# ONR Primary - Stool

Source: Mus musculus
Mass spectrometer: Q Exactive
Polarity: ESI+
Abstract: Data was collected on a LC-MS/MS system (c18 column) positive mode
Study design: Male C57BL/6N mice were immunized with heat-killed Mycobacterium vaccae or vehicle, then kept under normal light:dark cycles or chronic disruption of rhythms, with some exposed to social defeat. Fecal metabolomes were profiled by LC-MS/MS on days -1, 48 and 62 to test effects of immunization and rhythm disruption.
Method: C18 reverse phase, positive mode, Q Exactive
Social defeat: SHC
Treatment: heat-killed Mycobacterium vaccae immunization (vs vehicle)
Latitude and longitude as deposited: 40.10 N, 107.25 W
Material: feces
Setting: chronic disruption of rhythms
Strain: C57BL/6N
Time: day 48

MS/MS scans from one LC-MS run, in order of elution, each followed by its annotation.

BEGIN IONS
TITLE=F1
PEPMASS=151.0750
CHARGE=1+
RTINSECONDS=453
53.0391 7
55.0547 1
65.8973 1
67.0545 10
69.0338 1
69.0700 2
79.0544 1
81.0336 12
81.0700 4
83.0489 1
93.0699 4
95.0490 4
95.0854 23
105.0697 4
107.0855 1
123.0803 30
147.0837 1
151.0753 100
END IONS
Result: Likely formula C9H10O2 ([M+H]+, ion C9H11O2+).
Structure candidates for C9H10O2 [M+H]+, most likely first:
- 0.12 2-Ethyl-4-(2-furanyl)-2-propenal, CCC(C=O)=Cc1ccco1
- 0.06 2-methyl-3-(3-methylfuran-2-yl)prop-2-enal, CC(C=O)=Cc1occc1C
- 0.82 none of these
Annotated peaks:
- 53.0391 = C4H5+
- 67.0545 = C5H7+
- 69.0338 = C4H5O+
- 69.0700 = C5H9+
- 79.0544 = C6H7+
- 81.0336 = C5H5O+
- 81.0700 = C6H9+
- 93.0699 = C7H9+
- 95.0490 = C6H7O+
- 95.0854 = C7H11+
- 105.0697 = C8H9+
- 107.0855 = C8H11+
- 123.0803 = C8H11O+
- 151.0753 = C9H11O2+ (precursor)

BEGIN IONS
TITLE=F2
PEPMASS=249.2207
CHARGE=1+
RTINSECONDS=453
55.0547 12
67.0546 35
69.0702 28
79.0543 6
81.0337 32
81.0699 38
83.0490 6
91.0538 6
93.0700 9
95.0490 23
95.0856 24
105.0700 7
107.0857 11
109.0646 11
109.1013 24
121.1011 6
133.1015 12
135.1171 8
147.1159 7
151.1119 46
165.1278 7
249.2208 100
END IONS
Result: The ion is C17H29O+.
Annotated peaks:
- 55.0547 = C4H7+
- 67.0546 = C5H7+
- 69.0702 = C5H9+
- 79.0543 = C6H7+
- 81.0337 = C5H5O+
- 81.0699 = C6H9+
- 83.0490 = C5H7O+
- 91.0538 = C7H7+
- 93.0700 = C7H9+
- 95.0490 = C6H7O+
- 95.0856 = C7H11+
- 105.0700 = C8H9+
- 107.0857 = C8H11+
- 109.0646 = C7H9O+
- 109.1013 = C8H13+
- 121.1011 = C9H13+
- 133.1015 = C10H13+
- 135.1171 = C10H15+
- 147.1159 = C11H15+
- 151.1119 = C10H15O+
- 165.1278 = C11H17O+
- 249.2208 = C17H29O+ (precursor)

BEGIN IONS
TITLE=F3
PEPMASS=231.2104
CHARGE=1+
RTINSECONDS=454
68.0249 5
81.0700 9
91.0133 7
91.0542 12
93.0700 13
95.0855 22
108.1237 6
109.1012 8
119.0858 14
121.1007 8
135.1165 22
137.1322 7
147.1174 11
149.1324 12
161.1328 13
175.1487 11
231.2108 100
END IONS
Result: The ion is C17H27+.
Structure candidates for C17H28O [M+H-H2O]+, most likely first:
- 0.05 OC1(C2CCC3CCCCC3C2)C2CCCCC21
- 0.05 8-(cyclohepten-1-yl)spiro[4.5]decan-8-ol, OC1(C2=CCCCCC2)CCC2(CCCC2)CC1
- 0.04 di(cycloocten-1-yl)methanol, OC(C1=CCCCCCC1)C1=CCCCCCC1
- 0.86 none of these
Annotated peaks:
- 81.0700 = C6H9+
- 91.0542 = C7H7+
- 93.0700 = C7H9+
- 95.0855 = C7H11+
- 109.1012 = C8H13+
- 119.0858 = C9H11+
- 121.1007 = C9H13+
- 135.1165 = C10H15+
- 137.1322 = C10H17+
- 147.1174 = C11H15+
- 149.1324 = C11H17+
- 161.1328 = C12H17+
- 175.1487 = C13H19+
- 231.2108 = C17H27+ (precursor)

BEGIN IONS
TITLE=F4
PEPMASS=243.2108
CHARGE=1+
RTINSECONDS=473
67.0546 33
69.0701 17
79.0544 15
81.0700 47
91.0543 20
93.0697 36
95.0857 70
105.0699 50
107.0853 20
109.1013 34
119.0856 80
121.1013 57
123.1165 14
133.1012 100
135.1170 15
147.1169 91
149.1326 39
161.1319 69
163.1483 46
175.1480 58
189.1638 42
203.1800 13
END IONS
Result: The ion is C18H27+.
Annotated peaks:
- 67.0546 = C5H7+
- 69.0701 = C5H9+
- 79.0544 = C6H7+
- 81.0700 = C6H9+
- 91.0543 = C7H7+
- 93.0697 = C7H9+
- 95.0857 = C7H11+
- 105.0699 = C8H9+
- 107.0853 = C8H11+
- 109.1013 = C8H13+
- 119.0856 = C9H11+
- 121.1013 = C9H13+
- 123.1165 = C9H15+
- 133.1012 = C10H13+
- 135.1170 = C10H15+
- 147.1169 = C11H15+
- 149.1326 = C11H17+
- 161.1319 = C12H17+
- 163.1483 = C12H19+
- 175.1480 = C13H19+
- 189.1638 = C14H21+
- 203.1800 = C15H23+

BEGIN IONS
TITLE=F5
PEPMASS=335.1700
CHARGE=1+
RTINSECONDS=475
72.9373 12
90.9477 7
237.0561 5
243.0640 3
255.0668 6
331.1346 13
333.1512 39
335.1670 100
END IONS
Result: Unassigned.

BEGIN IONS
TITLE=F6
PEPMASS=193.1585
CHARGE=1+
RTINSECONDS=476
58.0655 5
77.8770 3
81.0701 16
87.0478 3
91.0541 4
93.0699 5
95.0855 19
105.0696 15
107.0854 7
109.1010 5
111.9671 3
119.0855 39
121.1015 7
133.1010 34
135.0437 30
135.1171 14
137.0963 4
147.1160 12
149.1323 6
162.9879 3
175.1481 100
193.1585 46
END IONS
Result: The ion is C13H21O+.
Annotated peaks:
- 81.0701 = C6H9+
- 93.0699 = C7H9+
- 95.0855 = C7H11+
- 105.0696 = C8H9+
- 107.0854 = C8H11+
- 109.1010 = C8H13+
- 119.0855 = C9H11+
- 121.1015 = C9H13+
- 133.1010 = C10H13+
- 135.1171 = C10H15+
- 147.1160 = C11H15+
- 149.1323 = C11H17+
- 175.1481 = C13H19+
- 193.1585 = C13H21O+ (precursor)

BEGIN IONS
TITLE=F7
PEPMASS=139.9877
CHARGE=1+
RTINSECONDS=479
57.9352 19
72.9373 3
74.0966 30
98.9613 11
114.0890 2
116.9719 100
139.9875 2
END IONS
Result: Not annotated.

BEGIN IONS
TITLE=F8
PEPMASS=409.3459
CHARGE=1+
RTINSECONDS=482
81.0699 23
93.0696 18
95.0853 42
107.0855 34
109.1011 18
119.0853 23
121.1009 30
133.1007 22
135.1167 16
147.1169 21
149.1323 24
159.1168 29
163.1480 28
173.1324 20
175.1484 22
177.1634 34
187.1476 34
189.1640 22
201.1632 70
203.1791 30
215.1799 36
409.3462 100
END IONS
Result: The ion is C29H45O+.
Annotated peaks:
- 81.0699 = C6H9+
- 93.0696 = C7H9+
- 95.0853 = C7H11+
- 107.0855 = C8H11+
- 109.1011 = C8H13+
- 119.0853 = C9H11+
- 121.1009 = C9H13+
- 133.1007 = C10H13+
- 135.1167 = C10H15+
- 147.1169 = C11H15+
- 149.1323 = C11H17+
- 159.1168 = C12H15+
- 163.1480 = C12H19+
- 173.1324 = C13H17+
- 175.1484 = C13H19+
- 177.1634 = C13H21+
- 187.1476 = C14H19+
- 189.1640 = C14H21+
- 201.1632 = C15H21+
- 203.1791 = C15H23+
- 215.1799 = C16H23+
- 409.3462 = C29H45O+ (precursor)

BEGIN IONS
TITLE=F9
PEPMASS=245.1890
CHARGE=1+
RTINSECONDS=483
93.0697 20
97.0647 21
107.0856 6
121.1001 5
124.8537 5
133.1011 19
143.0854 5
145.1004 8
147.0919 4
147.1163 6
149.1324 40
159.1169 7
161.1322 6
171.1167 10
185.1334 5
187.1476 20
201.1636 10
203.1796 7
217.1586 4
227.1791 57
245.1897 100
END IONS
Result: The ion is C17H25O+.
Annotated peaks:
- 93.0697 = C7H9+
- 97.0647 = C6H9O+
- 107.0856 = C8H11+
- 121.1001 = C9H13+
- 133.1011 = C10H13+
- 143.0854 = C11H11+
- 145.1004 = C11H13+
- 147.1163 = C11H15+
- 149.1324 = C11H17+
- 159.1169 = C12H15+
- 161.1322 = C12H17+
- 171.1167 = C13H15+
- 187.1476 = C14H19+
- 201.1636 = C15H21+
- 203.1796 = C15H23+
- 217.1586 = C15H21O+
- 227.1791 = C17H23+
- 245.1897 = C17H25O+ (precursor)

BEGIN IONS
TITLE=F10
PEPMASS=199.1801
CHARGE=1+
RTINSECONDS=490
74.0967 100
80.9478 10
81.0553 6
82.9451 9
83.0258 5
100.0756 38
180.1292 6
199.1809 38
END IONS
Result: Likely formula C11H22N2O ([M+H]+, ion C11H23N2O+). Class: Organic carbonic acids and derivatives.
Structure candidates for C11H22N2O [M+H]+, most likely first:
- 0.27 3-cyclohexyl-1,1-diethylurea, CCN(CC)C(=O)NC1CCCCC1
- 0.73 none of these
Annotated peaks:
- 74.0967 = C4H12N+
- 100.0756 = C5H10NO+
- 199.1809 = C11H23N2O+ (precursor)

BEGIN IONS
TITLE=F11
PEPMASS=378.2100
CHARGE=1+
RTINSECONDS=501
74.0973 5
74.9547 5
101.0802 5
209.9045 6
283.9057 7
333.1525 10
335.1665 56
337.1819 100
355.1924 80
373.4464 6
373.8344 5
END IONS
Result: Unknown.

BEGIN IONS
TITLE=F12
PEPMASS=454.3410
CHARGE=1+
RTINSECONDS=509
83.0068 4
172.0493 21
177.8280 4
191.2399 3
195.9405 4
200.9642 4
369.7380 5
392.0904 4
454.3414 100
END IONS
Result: Unassigned.

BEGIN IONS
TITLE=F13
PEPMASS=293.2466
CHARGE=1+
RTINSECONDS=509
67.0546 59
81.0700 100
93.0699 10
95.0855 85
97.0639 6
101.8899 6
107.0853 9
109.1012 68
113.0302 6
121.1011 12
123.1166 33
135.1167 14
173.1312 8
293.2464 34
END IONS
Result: The ion is C19H33O2+. Class: Fatty Acyls.
Annotated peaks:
- 67.0546 = C5H7+
- 81.0700 = C6H9+
- 93.0699 = C7H9+
- 95.0855 = C7H11+
- 97.0639 = C6H9O+
- 107.0853 = C8H11+
- 109.1012 = C8H13+
- 121.1011 = C9H13+
- 123.1166 = C9H15+
- 135.1167 = C10H15+
- 293.2464 = C19H33O2+ (precursor)

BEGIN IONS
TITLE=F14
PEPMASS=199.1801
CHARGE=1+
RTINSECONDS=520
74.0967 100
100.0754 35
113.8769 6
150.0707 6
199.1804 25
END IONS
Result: Likely formula C11H22N2O ([M+H]+, ion C11H23N2O+). Class: Organic carbonic acids and derivatives.
Structure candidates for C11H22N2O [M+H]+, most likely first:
- 0.40 3-cyclohexyl-1,1-diethylurea, CCN(CC)C(=O)NC1CCCCC1
- 0.60 none of these
Annotated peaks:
- 74.0967 = C4H12N+
- 100.0754 = C5H10NO+
- 199.1804 = C11H23N2O+ (precursor)

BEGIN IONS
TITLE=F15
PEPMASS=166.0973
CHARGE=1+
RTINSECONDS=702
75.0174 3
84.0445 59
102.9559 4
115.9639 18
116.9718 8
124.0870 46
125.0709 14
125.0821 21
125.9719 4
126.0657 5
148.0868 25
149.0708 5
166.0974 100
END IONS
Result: The ion is C8H12N3O+.
Annotated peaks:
- 84.0445 = C4H6NO+
- 124.0870 = C6H10N3+
- 125.0709 = C6H9N2O+
- 126.0657 = C5H8N3O+
- 148.0868 = C8H10N3+
- 149.0708 = C8H9N2O+
- 166.0974 = C8H12N3O+ (precursor)

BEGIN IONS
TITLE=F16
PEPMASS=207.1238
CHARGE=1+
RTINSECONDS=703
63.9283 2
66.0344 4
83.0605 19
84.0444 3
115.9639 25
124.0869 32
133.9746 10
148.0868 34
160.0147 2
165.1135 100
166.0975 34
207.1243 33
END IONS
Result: The ion is C10H15N4O+.
Annotated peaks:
- 83.0605 = C4H7N2+
- 124.0869 = C6H10N3+
- 148.0868 = C8H10N3+
- 165.1135 = C8H13N4+
- 166.0975 = C8H12N3O+
- 207.1243 = C10H15N4O+ (precursor)

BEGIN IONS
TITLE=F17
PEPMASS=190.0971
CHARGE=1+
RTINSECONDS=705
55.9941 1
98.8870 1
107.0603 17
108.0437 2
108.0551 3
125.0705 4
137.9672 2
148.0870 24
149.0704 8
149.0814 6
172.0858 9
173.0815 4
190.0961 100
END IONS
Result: The ion is C10H12N3O+.
Annotated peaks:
- 107.0603 = C6H7N2+
- 108.0437 = C6H6NO+
- 108.0551 = C5H6N3+
- 125.0705 = C6H9N2O+
- 148.0870 = C8H10N3+
- 149.0704 = C8H9N2O+
- 172.0858 = C10H10N3+
- 190.0961 = C10H12N3O+ (precursor)

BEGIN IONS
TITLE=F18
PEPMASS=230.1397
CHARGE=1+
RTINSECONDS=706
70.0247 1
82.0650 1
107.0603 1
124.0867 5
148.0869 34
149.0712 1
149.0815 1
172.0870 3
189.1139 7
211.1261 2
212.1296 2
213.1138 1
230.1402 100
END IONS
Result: The ion is C12H16N5+. Class: Diazines.
Annotated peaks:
- 107.0603 = C6H7N2+
- 124.0867 = C6H10N3+
- 148.0869 = C8H10N3+
- 172.0870 = C10H10N3+
- 189.1139 = C10H13N4+
- 230.1402 = C12H16N5+ (precursor)

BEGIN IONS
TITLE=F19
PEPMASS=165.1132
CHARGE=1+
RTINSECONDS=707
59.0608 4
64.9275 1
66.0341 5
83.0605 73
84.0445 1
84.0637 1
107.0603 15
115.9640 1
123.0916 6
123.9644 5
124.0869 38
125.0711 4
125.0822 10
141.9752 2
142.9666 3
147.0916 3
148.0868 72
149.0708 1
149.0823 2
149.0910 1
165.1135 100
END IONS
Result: The ion is C8H13N4+.
Annotated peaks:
- 59.0608 = C2H7N2+
- 66.0341 = C4H4N+
- 83.0605 = C4H7N2+
- 107.0603 = C6H7N2+
- 123.0916 = C7H11N2+
- 124.0869 = C6H10N3+
- 125.0822 = C5H9N4+
- 148.0868 = C8H10N3+
- 165.1135 = C8H13N4+ (precursor)

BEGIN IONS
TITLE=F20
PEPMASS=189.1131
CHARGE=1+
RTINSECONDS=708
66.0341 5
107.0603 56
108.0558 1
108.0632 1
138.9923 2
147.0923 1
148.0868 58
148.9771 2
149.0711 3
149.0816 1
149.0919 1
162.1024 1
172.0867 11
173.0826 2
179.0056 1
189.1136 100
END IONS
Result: The ion is C10H13N4+. Possibly formed in the source.
Annotated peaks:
- 66.0341 = C4H4N+
- 107.0603 = C6H7N2+
- 148.0868 = C8H10N3+
- 172.0867 = C10H10N3+
- 189.1136 = C10H13N4+ (precursor)

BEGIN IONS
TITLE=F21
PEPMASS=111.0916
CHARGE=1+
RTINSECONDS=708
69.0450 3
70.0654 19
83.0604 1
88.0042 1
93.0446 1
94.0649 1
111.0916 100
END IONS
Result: The ion is C6H11N2+.
Annotated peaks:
- 69.0450 = C3H5N2+
- 70.0654 = C4H8N+
- 83.0604 = C4H7N2+
- 111.0916 = C6H11N2+ (precursor)

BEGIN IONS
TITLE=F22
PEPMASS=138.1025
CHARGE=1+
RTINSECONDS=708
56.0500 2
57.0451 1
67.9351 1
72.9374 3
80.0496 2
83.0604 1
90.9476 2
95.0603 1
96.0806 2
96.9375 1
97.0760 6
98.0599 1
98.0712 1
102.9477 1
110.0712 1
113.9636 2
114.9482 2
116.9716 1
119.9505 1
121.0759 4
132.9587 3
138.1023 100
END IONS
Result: The ion is C7H12N3+.
Annotated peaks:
- 56.0500 = C3H6N+
- 57.0451 = C2H5N2+
- 80.0496 = C5H6N+
- 83.0604 = C4H7N2+
- 95.0603 = C5H7N2+
- 96.0806 = C6H10N+
- 97.0760 = C5H9N2+
- 98.0712 = C4H8N3+
- 110.0712 = C5H8N3+
- 121.0759 = C7H9N2+
- 138.1023 = C7H12N3+ (precursor)

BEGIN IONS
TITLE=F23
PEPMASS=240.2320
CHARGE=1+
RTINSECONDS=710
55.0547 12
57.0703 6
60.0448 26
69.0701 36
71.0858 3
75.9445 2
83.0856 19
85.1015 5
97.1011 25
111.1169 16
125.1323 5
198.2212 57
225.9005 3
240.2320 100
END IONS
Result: Level 3: related to the [M+H-H2O]+ ion of N-(10-hydroxy-10-methylundecyl)acetamide, CC(=O)NCCCCCCCCCC(C)(C)O, with +CH2 (+14.0157 Da). (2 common, 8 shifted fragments) That gives C15H30NO+. Suggests one more CH2 (methylated form or homolog). The link is tentative.
Annotated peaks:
- 55.0547 = C4H7+
- 57.0703 = C4H9+
- 60.0448 = C2H6NO+
- 69.0701 = C5H9+
- 71.0858 = C5H11+
- 83.0856 = C6H11+
- 85.1015 = C6H13+
- 97.1011 = C7H13+
- 111.1169 = C8H15+
- 125.1323 = C9H17+
- 198.2212 = C13H28N+
- 240.2320 = C15H30NO+ (precursor)

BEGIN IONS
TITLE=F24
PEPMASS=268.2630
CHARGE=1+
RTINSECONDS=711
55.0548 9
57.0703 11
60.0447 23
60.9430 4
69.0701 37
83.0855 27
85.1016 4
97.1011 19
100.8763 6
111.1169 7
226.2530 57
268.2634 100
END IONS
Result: The ion is C17H34NO+.
Annotated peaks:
- 55.0548 = C4H7+
- 57.0703 = C4H9+
- 60.0447 = C2H6NO+
- 69.0701 = C5H9+
- 83.0855 = C6H11+
- 85.1016 = C6H13+
- 97.1011 = C7H13+
- 111.1169 = C8H15+
- 226.2530 = C15H32N+
- 268.2634 = C17H34NO+ (precursor)
